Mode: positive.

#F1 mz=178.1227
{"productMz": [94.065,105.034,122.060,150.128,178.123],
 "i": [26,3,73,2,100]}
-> Likely formula C11H15NO ([M+H]+, ion C11H16NO+). It comes off at 521 s.
Peak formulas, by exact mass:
94.065 C6H8N+ (C5H8O lost)
105.034 C7H5O+ (C4H11N lost)
122.060 C7H8NO+ (C4H8 lost)
178.123 C11H16NO+ (precursor)

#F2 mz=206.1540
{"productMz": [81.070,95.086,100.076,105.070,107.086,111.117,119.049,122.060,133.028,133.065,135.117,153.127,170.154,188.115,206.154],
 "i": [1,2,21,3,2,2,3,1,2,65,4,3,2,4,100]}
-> Likely formula C13H19NO ([M+H]+, ion C13H20NO+). It comes off at 520 s.
Peak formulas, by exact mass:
100.076 C5H10NO+
105.070 C8H9+
119.049 C8H7O+ (C5H13N lost)
133.065 C9H9O+ (C4H11N lost)
135.117 C10H15+ (C3H5NO lost)
206.154 C13H20NO+ (precursor)

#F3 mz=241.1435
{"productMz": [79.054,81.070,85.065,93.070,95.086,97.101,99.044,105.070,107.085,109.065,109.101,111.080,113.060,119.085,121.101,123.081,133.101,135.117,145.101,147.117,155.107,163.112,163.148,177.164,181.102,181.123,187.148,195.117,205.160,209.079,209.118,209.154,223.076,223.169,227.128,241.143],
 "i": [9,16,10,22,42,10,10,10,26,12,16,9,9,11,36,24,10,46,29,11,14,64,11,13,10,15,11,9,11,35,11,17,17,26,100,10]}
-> Likely formula C13H20O4 ([M+H]+, ion C13H21O4+). It comes off at 525 s.
Peak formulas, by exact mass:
79.054 C6H7+
81.070 C6H9+
85.065 C5H9O+
93.070 C7H9+
95.086 C7H11+
97.101 C7H13+
99.044 C5H7O2+
105.070 C8H9+
107.085 C8H11+
109.065 C7H9O+
109.101 C8H13+
111.080 C7H11O+
113.060 C6H9O2+
119.085 C9H11+
121.101 C9H13+
123.081 C8H11O+
133.101 C10H13+
135.117 C10H15+
145.101 C11H13+ (C2H8O4 lost)
147.117 C11H15+ (C2H6O4 lost)
155.107 C9H15O2+ (C4H6O2 lost)
163.112 C11H15O+ (C2H6O3 lost)
163.148 C12H19+ (CH2O4 lost)
181.123 C11H17O2+ (C2H4O2 lost)
209.118 C12H17O3+ (CH4O lost)
227.128 C12H19O4+ (CH2 lost)
241.143 C13H21O4+ (precursor)

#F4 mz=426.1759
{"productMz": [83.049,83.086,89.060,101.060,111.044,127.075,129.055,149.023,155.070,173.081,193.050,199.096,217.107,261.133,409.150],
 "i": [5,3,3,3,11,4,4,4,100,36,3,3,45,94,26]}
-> Likely formula C20H24O9 ([M+NH4]+, ion C20H28NO9+). It comes off at 508 s.
Peak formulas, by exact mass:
83.049 C5H7O+
111.044 C6H7O2+
129.055 C6H9O3+
149.023 C8H5O3+
155.070 C8H11O3+
173.081 C8H13O4+
217.107 C10H17O5+
261.133 C12H21O6+
409.150 C20H25O9+ (NH3 lost)
Structure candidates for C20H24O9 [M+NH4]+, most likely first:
O=C1CCCCC(=O)OCCOC(=O)c2ccccc2C(=O)OCCOCCO1 42%
O=C1CCCCC(=O)OCCOC(=O)c2cccc(c2)C(=O)OCCOCCO1 12%
not listed 46%

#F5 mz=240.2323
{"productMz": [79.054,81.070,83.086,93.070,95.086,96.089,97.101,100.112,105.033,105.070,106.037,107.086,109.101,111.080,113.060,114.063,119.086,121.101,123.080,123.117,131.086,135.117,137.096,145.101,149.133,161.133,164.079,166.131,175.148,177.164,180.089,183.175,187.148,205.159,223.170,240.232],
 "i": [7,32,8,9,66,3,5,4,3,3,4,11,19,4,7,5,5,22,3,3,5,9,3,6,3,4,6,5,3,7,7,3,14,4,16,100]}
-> Composition C15H30NO+; not identified further. It comes off at 517 s.
Peak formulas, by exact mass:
79.054 C6H7+
81.070 C6H9+
83.086 C6H11+
93.070 C7H9+
95.086 C7H11+
97.101 C7H13+
100.112 C6H14N+
105.070 C8H9+
107.086 C8H11+
109.101 C8H13+
111.080 C7H11O+
119.086 C9H11+
121.101 C9H13+
123.080 C8H11O+
123.117 C9H15+
177.164 C13H21+ (C2H9NO lost)
183.175 C12H23O+ (C3H7N lost)
240.232 C15H30NO+ (precursor)

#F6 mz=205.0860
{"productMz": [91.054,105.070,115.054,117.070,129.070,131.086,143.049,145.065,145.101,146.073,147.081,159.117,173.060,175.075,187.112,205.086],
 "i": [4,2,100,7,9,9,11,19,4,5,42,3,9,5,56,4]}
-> Composition C12H13O3+; not identified further. It comes off at 524 s.
Peak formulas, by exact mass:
91.054 C7H7+
115.054 C9H7+ (C3H6O3 lost)
117.070 C9H9+ (C3H4O3 lost)
129.070 C10H9+ (C2H4O3 lost)
131.086 C10H11+ (C2H2O3 lost)
143.049 C10H7O+ (C2H6O2 lost)
145.065 C10H9O+ (C2H4O2 lost)
147.081 C10H11O+ (C2H2O2 lost)
173.060 C11H9O2+ (CH4O lost)
175.075 C11H11O2+ (CH2O lost)
205.086 C12H13O3+ (precursor)

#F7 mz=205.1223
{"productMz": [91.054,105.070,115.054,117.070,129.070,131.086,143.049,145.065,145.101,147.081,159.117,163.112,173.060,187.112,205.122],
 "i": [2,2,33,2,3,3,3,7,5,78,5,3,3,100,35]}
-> Composition C13H17O2+; not identified further. It comes off at 525 s.
Peak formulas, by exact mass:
115.054 C9H7+ (C4H10O2 lost)
145.065 C10H9O+ (C3H8O lost)
145.101 C11H13+ (C2H4O2 lost)
147.081 C10H11O+ (C3H6O lost)
159.117 C12H15+ (CH2O2 lost)
187.112 C13H15O+ (H2O lost)
205.122 C13H17O2+ (precursor)

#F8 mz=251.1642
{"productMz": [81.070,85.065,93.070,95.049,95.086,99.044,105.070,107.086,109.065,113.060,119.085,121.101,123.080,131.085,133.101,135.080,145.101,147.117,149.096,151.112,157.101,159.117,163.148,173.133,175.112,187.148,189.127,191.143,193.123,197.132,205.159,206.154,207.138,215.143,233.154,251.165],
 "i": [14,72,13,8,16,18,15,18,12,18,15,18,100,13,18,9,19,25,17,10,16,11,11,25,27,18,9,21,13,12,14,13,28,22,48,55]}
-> Likely formula C15H22O3 ([M+H]+, ion C15H23O3+). It comes off at 514 s.
Peak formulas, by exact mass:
81.070 C6H9+
85.065 C5H9O+
93.070 C7H9+
95.049 C6H7O+
95.086 C7H11+
99.044 C5H7O2+
105.070 C8H9+
107.086 C8H11+
109.065 C7H9O+
113.060 C6H9O2+
119.085 C9H11+
121.101 C9H13+
123.080 C8H11O+
131.085 C10H11+
133.101 C10H13+
135.080 C9H11O+
145.101 C11H13+
147.117 C11H15+
149.096 C10H13O+
151.112 C10H15O+
157.101 C12H13+ (C3H10O3 lost)
159.117 C12H15+ (C3H8O3 lost)
163.148 C12H19+ (C3H4O3 lost)
173.133 C13H17+ (C2H6O3 lost)
175.112 C12H15O+ (C3H8O2 lost)
187.148 C14H19+ (CH2O2 + H2O lost)
189.127 C13H17O+ (C2H6O2 lost)
191.143 C13H19O+ (C2H4O2 lost)
193.123 C12H17O2+ (C3H6O lost)
197.132 C15H17+ (3 H2O lost)
205.159 C14H21O+ (CH2O2 lost)
207.138 C13H19O2+ (C2H4O lost)
215.143 C15H19O+ (2 H2O lost)
233.154 C15H21O2+ (H2O lost)
251.165 C15H23O3+ (precursor)

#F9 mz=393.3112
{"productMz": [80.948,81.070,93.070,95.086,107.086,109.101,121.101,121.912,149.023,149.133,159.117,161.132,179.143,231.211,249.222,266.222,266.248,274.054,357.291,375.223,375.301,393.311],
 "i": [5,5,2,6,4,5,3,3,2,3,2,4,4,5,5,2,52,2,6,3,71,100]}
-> Composition C23H41N2O3+; not identified further. It comes off at 520 s.
Peak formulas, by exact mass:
81.070 C6H9+
95.086 C7H11+
107.086 C8H11+
109.101 C8H13+
121.101 C9H13+
161.132 C12H17+
179.143 C12H19O+
231.211 C17H27+
249.222 C17H29O+
266.248 C17H32NO+
357.291 C23H37N2O+ (2 H2O lost)
375.301 C23H39N2O2+ (H2O lost)
393.311 C23H41N2O3+ (precursor)

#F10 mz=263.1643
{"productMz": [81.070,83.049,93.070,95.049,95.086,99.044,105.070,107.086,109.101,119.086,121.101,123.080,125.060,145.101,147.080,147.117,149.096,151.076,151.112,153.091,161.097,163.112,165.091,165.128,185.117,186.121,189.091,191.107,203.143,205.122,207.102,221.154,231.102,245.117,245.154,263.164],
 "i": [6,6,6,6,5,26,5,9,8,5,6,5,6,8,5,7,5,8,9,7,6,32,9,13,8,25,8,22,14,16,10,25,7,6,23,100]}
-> Composition C16H23O3+; not identified further. It comes off at 515 s.
Peak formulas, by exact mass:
81.070 C6H9+
83.049 C5H7O+
93.070 C7H9+
95.049 C6H7O+
95.086 C7H11+
99.044 C5H7O2+
105.070 C8H9+
107.086 C8H11+
109.101 C8H13+
119.086 C9H11+
121.101 C9H13+
123.080 C8H11O+
125.060 C7H9O2+
145.101 C11H13+
147.080 C10H11O+
147.117 C11H15+
149.096 C10H13O+
151.076 C9H11O2+
151.112 C10H15O+
153.091 C9H13O2+
161.097 C11H13O+
163.112 C11H15O+
165.091 C10H13O2+ (C6H10O lost)
165.128 C11H17O+ (C5H6O2 lost)
185.117 C10H17O3+ (C6H6 lost)
189.091 C12H13O2+ (C4H10O lost)
191.107 C12H15O2+ (C4H8O lost)
203.143 C14H19O+ (C2H4O2 lost)
205.122 C13H17O2+ (C3H6O lost)
207.102 C12H15O3+ (C4H8 lost)
221.154 C14H21O2+ (C2H2O lost)
245.154 C16H21O2+ (H2O lost)
263.164 C16H23O3+ (precursor)

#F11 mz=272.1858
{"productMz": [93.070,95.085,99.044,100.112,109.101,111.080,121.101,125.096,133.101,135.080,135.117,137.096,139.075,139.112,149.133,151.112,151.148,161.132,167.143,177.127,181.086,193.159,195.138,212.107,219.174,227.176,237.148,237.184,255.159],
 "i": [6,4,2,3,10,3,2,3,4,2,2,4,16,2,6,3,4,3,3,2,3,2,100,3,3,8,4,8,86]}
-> Composition C14H26NO4+; not identified further. It comes off at 518 s.
Peak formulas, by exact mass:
93.070 C7H9+
95.085 C7H11+
109.101 C8H13+
137.096 C9H13O+
139.075 C8H11O2+
149.133 C11H17+
151.148 C11H19+
195.138 C12H19O2+ (C2H7NO2 lost)
237.148 C14H21O3+ (H2O + NH3 lost)
255.159 C14H23O4+ (NH3 lost)

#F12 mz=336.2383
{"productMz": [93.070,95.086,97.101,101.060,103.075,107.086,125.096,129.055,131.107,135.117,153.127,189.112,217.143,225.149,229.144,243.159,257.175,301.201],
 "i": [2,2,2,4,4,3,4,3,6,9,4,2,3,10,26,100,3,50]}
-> Likely formula C16H30O6 ([M+NH4]+, ion C16H34NO6+). It comes off at 524 s.
Peak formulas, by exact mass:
103.075 C5H11O2+
125.096 C8H13O+
131.107 C7H15O2+
135.117 C10H15+
153.127 C10H17O+
225.149 C13H21O3+
243.159 C13H23O4+ (C3H11NO2 lost)
301.201 C16H29O5+ (H2O + NH3 lost)

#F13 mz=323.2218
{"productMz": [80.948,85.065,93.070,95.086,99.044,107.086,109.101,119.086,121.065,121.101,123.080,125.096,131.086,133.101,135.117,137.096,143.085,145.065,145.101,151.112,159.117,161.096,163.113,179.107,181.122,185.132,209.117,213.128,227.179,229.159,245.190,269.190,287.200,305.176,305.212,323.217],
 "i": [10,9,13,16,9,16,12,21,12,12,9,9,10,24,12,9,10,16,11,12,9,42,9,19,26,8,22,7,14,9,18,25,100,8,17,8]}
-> Likely formula C19H30O4 ([M+H]+, ion C19H31O4+). It comes off at 513 s.
Peak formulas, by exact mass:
85.065 C5H9O+
93.070 C7H9+
95.086 C7H11+
99.044 C5H7O2+
107.086 C8H11+
109.101 C8H13+
119.086 C9H11+
121.065 C8H9O+
121.101 C9H13+
123.080 C8H11O+
125.096 C8H13O+
131.086 C10H11+
133.101 C10H13+
135.117 C10H15+
137.096 C9H13O+
143.085 C11H11+
145.065 C10H9O+
145.101 C11H13+
151.112 C10H15O+
159.117 C12H15+
161.096 C11H13O+
163.113 C11H15O+
179.107 C11H15O2+
181.122 C11H17O2+
209.117 C12H17O3+
227.179 C17H23+ (C2H8O4 lost)
229.159 C16H21O+ (C3H10O3 lost)
245.190 C17H25O+ (C2H6O3 lost)
269.190 C19H25O+ (3 H2O lost)
287.200 C19H27O2+ (2 H2O lost)
305.212 C19H29O3+ (H2O lost)

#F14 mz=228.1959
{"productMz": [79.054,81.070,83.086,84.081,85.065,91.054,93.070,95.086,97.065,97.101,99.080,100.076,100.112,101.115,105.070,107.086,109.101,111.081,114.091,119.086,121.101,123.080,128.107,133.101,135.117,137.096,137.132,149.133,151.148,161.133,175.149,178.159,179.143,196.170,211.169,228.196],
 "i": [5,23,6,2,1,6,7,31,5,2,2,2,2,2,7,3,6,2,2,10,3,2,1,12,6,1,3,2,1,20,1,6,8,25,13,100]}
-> Likely formula C13H25NO2 ([M+H]+, ion C13H26NO2+). It comes off at 519 s.
Peak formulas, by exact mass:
79.054 C6H7+
81.070 C6H9+
83.086 C6H11+
84.081 C5H10N+
85.065 C5H9O+
91.054 C7H7+
93.070 C7H9+
95.086 C7H11+
97.065 C6H9O+
97.101 C7H13+
99.080 C6H11O+
100.076 C5H10NO+
100.112 C6H14N+
105.070 C8H9+
107.086 C8H11+
109.101 C8H13+
111.081 C7H11O+
114.091 C6H12NO+
119.086 C9H11+
121.101 C9H13+
123.080 C8H11O+
133.101 C10H13+ (C3H13NO2 lost)
135.117 C10H15+ (C3H11NO2 lost)
137.132 C10H17+ (C3H9NO2 lost)
149.133 C11H17+ (C2H9NO2 lost)
161.133 C12H17+ (CH9NO2 lost)
178.159 C12H20N+ (CH6O2 lost)
179.143 C12H19O+ (CH7NO lost)
196.170 C12H22NO+ (CH4O lost)
211.169 C13H23O2+ (NH3 lost)
228.196 C13H26NO2+ (precursor)

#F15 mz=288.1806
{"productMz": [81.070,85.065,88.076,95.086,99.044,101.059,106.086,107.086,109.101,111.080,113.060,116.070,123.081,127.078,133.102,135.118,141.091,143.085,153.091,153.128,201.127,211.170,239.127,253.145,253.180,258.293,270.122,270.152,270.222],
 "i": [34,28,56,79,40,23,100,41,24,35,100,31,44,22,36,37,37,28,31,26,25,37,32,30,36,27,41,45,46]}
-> Composition C14H26NO5+; not identified further. It comes off at 524 s.
Peak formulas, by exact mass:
81.070 C6H9+
85.065 C5H9O+
95.086 C7H11+
99.044 C5H7O2+
101.059 C5H9O2+
107.086 C8H11+
109.101 C8H13+
111.080 C7H11O+
113.060 C6H9O2+
123.081 C8H11O+
133.102 C10H13+
135.118 C10H15+
141.091 C8H13O2+
143.085 C11H11+
153.091 C9H13O2+
153.128 C10H17O+
211.170 C13H23O2+ (CH3NO3 lost)

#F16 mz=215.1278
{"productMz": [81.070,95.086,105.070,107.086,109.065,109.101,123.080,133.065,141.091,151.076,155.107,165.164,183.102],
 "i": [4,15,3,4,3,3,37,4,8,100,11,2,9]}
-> Likely formula C11H18O4 ([M+H]+, ion C11H19O4+). It comes off at 512 s.
Peak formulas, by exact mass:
95.086 C7H11+
123.080 C8H11O+ (C3H8O3 lost)
141.091 C8H13O2+ (C3H6O2 lost)
151.076 C9H11O2+ (C2H8O2 lost)
155.107 C9H15O2+ (C2H4O2 lost)
183.102 C10H15O3+ (CH4O lost)
Structure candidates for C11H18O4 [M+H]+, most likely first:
COC(=O)CCC=CCCCC(=O)OC (in silico) 11%
dimethyl 2-(4-methylpent-4-enyl)propanedioate, C=C(C)CCCC(C(=O)OC)C(=O)OC 9%
dimethyl (Z)-3-methyloct-2-enedioate, COC(=O)C=C(C)CCCCC(=O)OC 4%
not listed 76%

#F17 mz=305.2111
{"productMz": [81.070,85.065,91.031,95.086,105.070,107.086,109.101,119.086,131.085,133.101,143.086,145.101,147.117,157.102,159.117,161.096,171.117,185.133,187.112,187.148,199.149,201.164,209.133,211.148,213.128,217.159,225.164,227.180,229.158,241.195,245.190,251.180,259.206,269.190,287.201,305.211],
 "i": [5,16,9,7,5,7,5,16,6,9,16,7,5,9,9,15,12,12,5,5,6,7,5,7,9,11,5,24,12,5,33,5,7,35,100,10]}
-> Composition C19H29O3+; not identified further. It comes off at 510 s.
Peak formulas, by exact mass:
81.070 C6H9+
85.065 C5H9O+
95.086 C7H11+
105.070 C8H9+
107.086 C8H11+
109.101 C8H13+
119.086 C9H11+
131.085 C10H11+
133.101 C10H13+
143.086 C11H11+
145.101 C11H13+
147.117 C11H15+
157.102 C12H13+
159.117 C12H15+
161.096 C11H13O+
171.117 C13H15+
185.133 C14H17+
187.112 C13H15O+
187.148 C14H19+
199.149 C15H19+
201.164 C15H21+
209.133 C16H17+ (C3H12O3 lost)
211.148 C16H19+ (C3H10O3 lost)
217.159 C15H21O+ (C4H8O2 lost)
225.164 C17H21+ (C2H8O3 lost)
227.180 C17H23+ (C2H6O3 lost)
229.158 C16H21O+ (C3H8O2 lost)
241.195 C18H25+ (CH2O2 + H2O lost)
245.190 C17H25O+ (C2H4O2 lost)
251.180 C19H23+ (3 H2O lost)
259.206 C18H27O+ (CH2O2 lost)
269.190 C19H25O+ (2 H2O lost)
287.201 C19H27O2+ (H2O lost)
305.211 C19H29O3+ (precursor)

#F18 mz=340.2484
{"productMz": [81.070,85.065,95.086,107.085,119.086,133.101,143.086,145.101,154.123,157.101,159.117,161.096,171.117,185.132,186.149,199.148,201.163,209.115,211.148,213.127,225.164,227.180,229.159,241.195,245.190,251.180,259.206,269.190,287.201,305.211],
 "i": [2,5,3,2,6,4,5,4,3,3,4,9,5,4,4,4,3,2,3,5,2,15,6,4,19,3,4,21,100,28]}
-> Composition C19H34NO4+; not identified further. It comes off at 511 s.
Peak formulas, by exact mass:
85.065 C5H9O+
119.086 C9H11+
143.086 C11H11+
159.117 C12H15+
161.096 C11H13O+
171.117 C13H15+
227.180 C17H23+
229.159 C16H21O+
241.195 C18H25+ (CH9NO4 lost)
245.190 C17H25O+ (C2H9NO3 lost)
269.190 C19H25O+ (H9NO3 lost)
287.201 C19H27O2+ (2 H2O + NH3 lost)
305.211 C19H29O3+ (H2O + NH3 lost)

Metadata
Source given for the study: environmental samples
MS platform: Q Exactive
Study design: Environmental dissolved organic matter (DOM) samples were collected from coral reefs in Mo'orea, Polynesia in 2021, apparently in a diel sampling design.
Material: reef water dissolved organic matter
Setting: coral reef
Data set: Moorea2021 Diel PearlJam Recharge
